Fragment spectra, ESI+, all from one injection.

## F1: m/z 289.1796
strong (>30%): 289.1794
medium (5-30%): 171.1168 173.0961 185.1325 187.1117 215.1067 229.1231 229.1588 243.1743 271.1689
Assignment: The ion is C18H25O3+. Elutes at 9.8 min.
Peaks: m/z 171.1168 C13H15+; m/z 173.0961 C12H13O+; m/z 185.1325 C14H17+; m/z 187.1117 C13H15O+; m/z 215.1067 C14H15O2+; m/z 229.1231 C15H17O2+; m/z 229.1588 C16H21O+; m/z 243.1743 C17H23O+; m/z 271.1689 C18H23O2+; m/z 289.1794 precursor

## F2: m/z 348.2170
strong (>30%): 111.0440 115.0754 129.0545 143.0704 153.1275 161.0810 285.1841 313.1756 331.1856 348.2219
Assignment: The ion is C20H30NO4+. Elutes at 9.7 min.
Peaks: m/z 111.0440 C6H7O2+; m/z 115.0754 C6H11O2+; m/z 129.0545 C6H9O3+; m/z 143.0704 C7H11O3+; m/z 153.1275 C10H17O+; m/z 161.0810 C7H13O4+; m/z 285.1841 C19H25O2+

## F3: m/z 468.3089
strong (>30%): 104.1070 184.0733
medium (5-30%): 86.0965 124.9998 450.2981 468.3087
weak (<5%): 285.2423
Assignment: [M+H]+ of LPC 14:0, C22H46NO7P (rule-based lipid annotation). Elutes at 9.7 min.
Peaks: m/z 86.0965 C5H12N+; m/z 104.1070 C5H14NO+; m/z 124.9998 C2H6O4P+; m/z 184.0733 C5H15NO4P+; m/z 450.2981 C22H45NO6P+; m/z 468.3087 precursor

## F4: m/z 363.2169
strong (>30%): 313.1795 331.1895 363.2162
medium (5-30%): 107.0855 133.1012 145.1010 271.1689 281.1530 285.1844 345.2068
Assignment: The ion is C21H31O5+. Elutes at 9.8 min.
Peaks: m/z 107.0855 C8H11+; m/z 133.1012 C10H13+; m/z 145.1010 C11H13+; m/z 271.1689 C18H23O2+; m/z 281.1530 C19H21O2+; m/z 285.1844 C19H25O2+; m/z 313.1795 C20H25O3+; m/z 331.1895 C20H27O4+; m/z 345.2068 C21H29O4+; m/z 363.2162 precursor

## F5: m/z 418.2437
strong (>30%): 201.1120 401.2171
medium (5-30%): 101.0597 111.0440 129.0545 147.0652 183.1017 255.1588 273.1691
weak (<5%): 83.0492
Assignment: The ion is C20H36NO8+. Likely class: Carboxylic acids and derivatives. Elutes at 9.8 min.
Peaks: m/z 83.0492 C5H7O+; m/z 101.0597 C5H9O2+; m/z 111.0440 C6H7O2+; m/z 129.0545 C6H9O3+; m/z 147.0652 C6H11O4+; m/z 183.1017 C10H15O3+; m/z 201.1120 C10H17O4+; m/z 255.1588 C14H23O4+; m/z 273.1691 C14H25O5+; m/z 401.2171 C20H33O8+

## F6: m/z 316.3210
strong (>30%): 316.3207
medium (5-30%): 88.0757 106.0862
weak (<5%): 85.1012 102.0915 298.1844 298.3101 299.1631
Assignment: The ion is C19H42NO2+. Elutes at 9.7 min.
Peaks: m/z 85.1012 C6H13+; m/z 316.3207 precursor

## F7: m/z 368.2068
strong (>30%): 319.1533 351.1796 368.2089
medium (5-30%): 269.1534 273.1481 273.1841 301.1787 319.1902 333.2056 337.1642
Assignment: Ion C19H30NO6+, likely [M+NH4]+ of C19H26O6; structure open. Elutes at 9.8 min.
Peaks: m/z 269.1534 C18H21O2+; m/z 273.1481 C17H21O3+; m/z 273.1841 C18H25O2+; m/z 319.1533 C18H23O5+; m/z 337.1642 C18H25O6+; m/z 351.1796 C19H27O6+; m/z 368.2089 precursor

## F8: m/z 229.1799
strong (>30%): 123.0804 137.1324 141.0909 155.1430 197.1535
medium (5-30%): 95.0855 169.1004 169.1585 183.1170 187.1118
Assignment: Ion C13H25O3+, likely [M+H]+ of C13H24O3; structure open. Elutes at 9.6 min.
Peaks: m/z 95.0855 C7H11+; m/z 123.0804 C8H11O+; m/z 137.1324 C10H17+; m/z 141.0909 C8H13O2+; m/z 155.1430 C10H19O+; m/z 169.1585 C11H21O+; m/z 197.1535 C12H21O2+

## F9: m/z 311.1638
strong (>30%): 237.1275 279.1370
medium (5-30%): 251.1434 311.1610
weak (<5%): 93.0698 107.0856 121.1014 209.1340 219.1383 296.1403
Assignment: The ion is C20H23O3+. Elutes at 9.7 min.
Peaks: m/z 219.1383 C14H19O2+; m/z 237.1275 C17H17O+; m/z 251.1434 C18H19O+; m/z 279.1370 C19H19O2+; m/z 311.1610 precursor

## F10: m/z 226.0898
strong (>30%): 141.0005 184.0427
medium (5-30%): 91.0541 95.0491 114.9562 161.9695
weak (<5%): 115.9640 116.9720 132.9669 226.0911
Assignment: Ion C11H16NO2S+, likely [M+H]+ of C11H15NO2S; structure open. Likely class: Benzene and substituted derivatives. Elutes at 9.7 min.
Peaks: m/z 91.0541 C7H7+; m/z 95.0491 C6H7O+; m/z 141.0005 C6H5O2S+; m/z 184.0427 C8H10NO2S+; m/z 226.0911 precursor
Chance of each structure for C11H15NO2S [M+H]+: N-pent-4-en-2-ylbenzenesulfonamide, C=CCC(C)NS(=O)(=O)c1ccccc1 (0.17); none of these (0.83)

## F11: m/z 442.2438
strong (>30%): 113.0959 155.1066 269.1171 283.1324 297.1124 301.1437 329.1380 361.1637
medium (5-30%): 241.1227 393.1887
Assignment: Ion C22H36NO8+, likely [M+NH4]+ of C22H32O8; structure open. Elutes at 9.7 min.
Peaks: m/z 113.0959 C7H13O+; m/z 155.1066 C9H15O2+; m/z 241.1227 C16H17O2+; m/z 329.1380 C19H21O5+; m/z 361.1637 C20H25O6+; m/z 393.1887 C21H29O7+

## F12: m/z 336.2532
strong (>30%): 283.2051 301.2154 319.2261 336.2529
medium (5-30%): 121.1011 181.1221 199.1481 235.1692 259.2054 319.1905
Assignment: Ion C20H34NO3+, likely [M+NH4]+ of C20H30O3; structure open. Elutes at 9.7 min.
Peaks: m/z 121.1011 C9H13+; m/z 181.1221 C11H17O2+; m/z 235.1692 C15H23O2+; m/z 259.2054 C18H27O+; m/z 283.2051 C20H27O+; m/z 301.2154 C20H29O2+; m/z 319.2261 C20H31O3+; m/z 336.2529 precursor

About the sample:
Source given for the study: environmental samples
Acquired on: Q Exactive
Material: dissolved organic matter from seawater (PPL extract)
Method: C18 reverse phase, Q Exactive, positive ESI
Extract: solid phase extraction (PPL), methanol
Project: Lab ETNP 2017 and 2018
